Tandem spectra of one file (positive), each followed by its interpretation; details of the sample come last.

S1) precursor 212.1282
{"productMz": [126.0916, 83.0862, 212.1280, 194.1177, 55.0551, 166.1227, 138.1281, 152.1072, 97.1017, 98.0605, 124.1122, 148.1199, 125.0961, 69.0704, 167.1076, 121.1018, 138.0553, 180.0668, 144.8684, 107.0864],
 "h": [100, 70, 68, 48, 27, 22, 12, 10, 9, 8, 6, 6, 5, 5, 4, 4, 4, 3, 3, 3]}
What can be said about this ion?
Ion C11H18NO3+, likely [M+H]+ of C11H17NO3; structure open. Confidence 0.86. Elutes at 181 s.

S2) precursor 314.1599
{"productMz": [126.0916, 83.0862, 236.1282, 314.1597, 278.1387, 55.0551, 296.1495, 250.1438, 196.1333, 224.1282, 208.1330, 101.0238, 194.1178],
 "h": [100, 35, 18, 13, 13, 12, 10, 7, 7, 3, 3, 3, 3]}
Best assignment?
The ion is C15H24NO6+. Confidence 0.97. Elutes at 181 s.

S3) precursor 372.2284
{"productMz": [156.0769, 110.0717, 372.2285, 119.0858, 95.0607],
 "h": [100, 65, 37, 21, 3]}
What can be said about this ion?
Ion C21H30N3O3+, likely [M+H]+ of C21H29N3O3; structure open. Likely class: Carboxylic acids and derivatives. Confidence 0.87. Elutes at 183 s.

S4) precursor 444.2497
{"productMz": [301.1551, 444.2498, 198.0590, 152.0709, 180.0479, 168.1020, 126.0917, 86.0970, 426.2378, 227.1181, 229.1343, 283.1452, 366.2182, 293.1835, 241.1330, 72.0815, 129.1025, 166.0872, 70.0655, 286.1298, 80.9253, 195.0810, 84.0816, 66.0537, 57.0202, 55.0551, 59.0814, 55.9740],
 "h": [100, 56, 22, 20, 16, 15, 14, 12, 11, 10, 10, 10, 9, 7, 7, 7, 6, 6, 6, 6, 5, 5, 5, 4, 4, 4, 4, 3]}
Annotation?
Ion C24H34N3O5+, likely [M+H]+ of C24H33N3O5; structure open. Confidence 0.82. Elutes at 183 s.

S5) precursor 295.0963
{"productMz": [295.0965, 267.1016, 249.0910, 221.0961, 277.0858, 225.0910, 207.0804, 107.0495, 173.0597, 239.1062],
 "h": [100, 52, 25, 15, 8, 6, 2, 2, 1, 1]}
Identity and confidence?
Main product ions: 277.0858 C18H13O3+, 267.1016 C17H15O3+, 249.0910 C17H13O2+, 221.0961 C16H13O+. The ion is C18H15O4+. Confidence 1.00. Elutes at 184 s.

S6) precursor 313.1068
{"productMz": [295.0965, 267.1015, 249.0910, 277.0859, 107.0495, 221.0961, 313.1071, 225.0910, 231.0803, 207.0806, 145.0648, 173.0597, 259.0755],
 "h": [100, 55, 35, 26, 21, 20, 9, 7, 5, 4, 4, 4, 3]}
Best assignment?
The ion is C18H17O5+. Confidence 1.00. Elutes at 184 s.

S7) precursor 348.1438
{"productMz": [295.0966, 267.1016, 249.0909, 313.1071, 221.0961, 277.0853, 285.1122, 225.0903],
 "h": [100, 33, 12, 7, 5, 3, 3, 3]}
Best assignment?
Ion C18H22NO6+, likely [M+NH4]+ of C18H18O6; structure open. Confidence 0.98. Elutes at 185 s.
Structure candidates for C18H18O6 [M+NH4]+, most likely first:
O=C(O)CCc1ccc(O)c(-c2cc(CCC(=O)O)ccc2O)c1 (9%)
2,2-bis(3-hydroxyphenyl)hexanedioic acid, O=C(O)CCCC(C(=O)O)(c1cccc(O)c1)c1cccc(O)c1 (4%)
O=C(O)CCc1cccc(O)c1-c1c(O)cccc1CCC(=O)O (in silico) (3%)
something else (84%)

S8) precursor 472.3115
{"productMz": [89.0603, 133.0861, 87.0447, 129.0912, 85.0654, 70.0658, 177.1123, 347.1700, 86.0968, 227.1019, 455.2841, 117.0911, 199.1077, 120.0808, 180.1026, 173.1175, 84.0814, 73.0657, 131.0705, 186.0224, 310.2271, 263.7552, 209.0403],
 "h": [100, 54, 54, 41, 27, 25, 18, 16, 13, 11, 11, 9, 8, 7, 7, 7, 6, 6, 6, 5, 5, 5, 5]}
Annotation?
The ion is C21H46NO10+. Confidence 1.00. Elutes at 187 s.

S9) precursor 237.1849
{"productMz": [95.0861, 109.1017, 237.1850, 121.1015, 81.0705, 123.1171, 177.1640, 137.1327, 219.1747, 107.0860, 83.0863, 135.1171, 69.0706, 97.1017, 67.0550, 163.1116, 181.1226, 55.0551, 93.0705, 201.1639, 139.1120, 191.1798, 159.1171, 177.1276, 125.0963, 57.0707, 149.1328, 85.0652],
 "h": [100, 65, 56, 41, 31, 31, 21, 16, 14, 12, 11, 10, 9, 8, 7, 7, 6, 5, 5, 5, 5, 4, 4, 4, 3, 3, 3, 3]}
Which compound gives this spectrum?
The ion is C15H25O2+. Confidence 1.00. Elutes at 188 s.

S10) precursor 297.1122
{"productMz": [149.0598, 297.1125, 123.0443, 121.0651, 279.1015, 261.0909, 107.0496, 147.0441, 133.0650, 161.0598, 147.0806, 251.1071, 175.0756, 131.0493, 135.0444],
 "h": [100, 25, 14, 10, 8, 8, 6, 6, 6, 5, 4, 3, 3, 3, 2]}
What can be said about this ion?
The ion is C18H17O4+. Confidence 1.00. Elutes at 189 s.

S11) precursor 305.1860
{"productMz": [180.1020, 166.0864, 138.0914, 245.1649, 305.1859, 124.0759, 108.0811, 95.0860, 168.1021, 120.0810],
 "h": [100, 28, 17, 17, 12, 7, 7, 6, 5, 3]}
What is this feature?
The ion is C17H25N2O3+. Confidence 0.98. Elutes at 190 s.

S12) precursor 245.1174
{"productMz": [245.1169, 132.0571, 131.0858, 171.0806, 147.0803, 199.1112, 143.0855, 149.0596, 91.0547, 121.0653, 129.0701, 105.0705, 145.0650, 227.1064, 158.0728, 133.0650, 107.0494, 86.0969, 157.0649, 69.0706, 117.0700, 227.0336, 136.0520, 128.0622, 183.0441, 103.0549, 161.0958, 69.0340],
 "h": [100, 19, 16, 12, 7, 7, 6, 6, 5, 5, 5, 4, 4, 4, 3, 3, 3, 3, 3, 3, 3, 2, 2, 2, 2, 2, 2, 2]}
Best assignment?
Peaks explained: 171.0806 C12H11O+, 131.0858 C10H11+. Precursor ion composition C15H17O3+; no structure assigned. Elutes at 192 s.

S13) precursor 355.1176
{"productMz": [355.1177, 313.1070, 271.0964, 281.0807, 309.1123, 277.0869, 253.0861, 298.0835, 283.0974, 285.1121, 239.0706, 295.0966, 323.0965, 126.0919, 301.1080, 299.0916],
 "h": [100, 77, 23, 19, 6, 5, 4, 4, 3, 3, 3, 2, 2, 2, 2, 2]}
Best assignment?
The ion is C20H19O6+. Confidence 1.00. Elutes at 193 s.

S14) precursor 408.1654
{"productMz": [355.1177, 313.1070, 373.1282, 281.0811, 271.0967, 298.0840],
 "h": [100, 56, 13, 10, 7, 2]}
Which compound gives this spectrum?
Fragments: 355.1177 C20H19O6+, 313.1070 C18H17O5+. The ion is C20H26NO8+. Confidence 0.99. Elutes at 194 s.

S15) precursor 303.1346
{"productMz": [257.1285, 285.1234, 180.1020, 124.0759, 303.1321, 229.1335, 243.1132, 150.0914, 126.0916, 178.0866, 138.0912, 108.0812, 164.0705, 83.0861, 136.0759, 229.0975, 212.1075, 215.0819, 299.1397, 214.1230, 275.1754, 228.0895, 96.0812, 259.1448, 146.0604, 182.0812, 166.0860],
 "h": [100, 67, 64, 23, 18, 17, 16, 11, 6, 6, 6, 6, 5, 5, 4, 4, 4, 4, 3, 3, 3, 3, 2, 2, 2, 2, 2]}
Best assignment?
Ion C16H19N2O4+, likely [M+H]+ of C16H18N2O4; structure open. Confidence 0.84. Elutes at 194 s.

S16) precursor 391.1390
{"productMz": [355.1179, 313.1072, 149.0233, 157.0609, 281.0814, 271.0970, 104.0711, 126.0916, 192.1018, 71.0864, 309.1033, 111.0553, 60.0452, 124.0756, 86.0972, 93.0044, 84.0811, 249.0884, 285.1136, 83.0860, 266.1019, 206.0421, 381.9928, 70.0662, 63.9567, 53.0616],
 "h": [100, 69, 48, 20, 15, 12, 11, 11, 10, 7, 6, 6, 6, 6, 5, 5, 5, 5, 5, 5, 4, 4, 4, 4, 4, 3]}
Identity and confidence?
Ion C20H23O8+, likely [M+H]+ of C20H22O8; structure open. Confidence 0.91. Elutes at 194 s.

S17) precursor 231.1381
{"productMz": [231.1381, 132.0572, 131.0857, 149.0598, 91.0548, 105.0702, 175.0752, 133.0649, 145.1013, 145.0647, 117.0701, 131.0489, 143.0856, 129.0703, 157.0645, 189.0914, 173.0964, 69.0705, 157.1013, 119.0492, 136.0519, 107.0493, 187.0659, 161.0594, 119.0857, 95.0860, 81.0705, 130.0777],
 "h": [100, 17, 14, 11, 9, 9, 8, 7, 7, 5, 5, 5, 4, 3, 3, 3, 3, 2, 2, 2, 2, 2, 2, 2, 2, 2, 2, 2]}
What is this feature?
The ion is C15H19O2+. Confidence 1.00. Elutes at 195 s.

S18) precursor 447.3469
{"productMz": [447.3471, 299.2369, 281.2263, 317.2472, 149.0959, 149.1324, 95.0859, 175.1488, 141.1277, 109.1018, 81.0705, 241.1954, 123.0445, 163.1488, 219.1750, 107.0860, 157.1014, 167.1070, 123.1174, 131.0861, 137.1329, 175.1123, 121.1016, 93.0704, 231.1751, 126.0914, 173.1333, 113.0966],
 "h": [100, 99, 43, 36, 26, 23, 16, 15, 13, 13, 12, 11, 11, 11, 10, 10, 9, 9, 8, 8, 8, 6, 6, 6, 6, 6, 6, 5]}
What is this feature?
The ion is C28H47O4+. Confidence 0.97. Elutes at 195 s.

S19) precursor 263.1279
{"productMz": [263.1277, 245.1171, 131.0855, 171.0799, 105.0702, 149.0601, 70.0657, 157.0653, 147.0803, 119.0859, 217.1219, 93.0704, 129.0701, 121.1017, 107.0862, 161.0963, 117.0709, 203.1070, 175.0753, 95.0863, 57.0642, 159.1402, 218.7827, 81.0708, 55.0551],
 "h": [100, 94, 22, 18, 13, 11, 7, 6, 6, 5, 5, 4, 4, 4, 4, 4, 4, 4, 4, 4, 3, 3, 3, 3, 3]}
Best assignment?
The ion is C15H19O4+. Confidence 1.00. Elutes at 195 s.

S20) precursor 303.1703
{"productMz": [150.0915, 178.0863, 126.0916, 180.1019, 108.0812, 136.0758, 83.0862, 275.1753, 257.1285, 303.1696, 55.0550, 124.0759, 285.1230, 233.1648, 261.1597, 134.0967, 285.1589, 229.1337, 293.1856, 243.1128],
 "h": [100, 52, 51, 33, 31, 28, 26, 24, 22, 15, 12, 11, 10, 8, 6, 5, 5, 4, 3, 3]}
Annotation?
The ion is C17H23N2O3+. Confidence 0.99. Elutes at 196 s.

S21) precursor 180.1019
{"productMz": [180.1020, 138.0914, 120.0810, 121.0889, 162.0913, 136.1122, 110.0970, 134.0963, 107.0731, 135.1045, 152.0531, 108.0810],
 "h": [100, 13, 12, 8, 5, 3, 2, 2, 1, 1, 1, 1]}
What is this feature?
The ion is C10H14NO2+. Confidence 0.99. Elutes at 197 s.

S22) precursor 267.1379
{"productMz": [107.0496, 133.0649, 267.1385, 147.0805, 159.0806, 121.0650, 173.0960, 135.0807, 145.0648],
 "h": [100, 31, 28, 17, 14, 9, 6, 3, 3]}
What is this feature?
The ion is C18H19O2+. Confidence 1.00. Elutes at 198 s.

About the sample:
Sample origin: Homo sapiens
Mass spectrometer: Q Exactive
Study design: Pilot study of an anti-inflammatory diet in patients with active rheumatoid arthritis. Plasma and fecal samples were collected from each patient at three time points (T1, T2, T3) during the diet. Food items and blanks were also run.
Time: visit T3
Material: feces
Treatment: anti-inflammatory diet
Clinical group: rheumatoid arthritis
Method: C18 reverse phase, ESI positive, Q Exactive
Extract: methanol-water (1:1)
Data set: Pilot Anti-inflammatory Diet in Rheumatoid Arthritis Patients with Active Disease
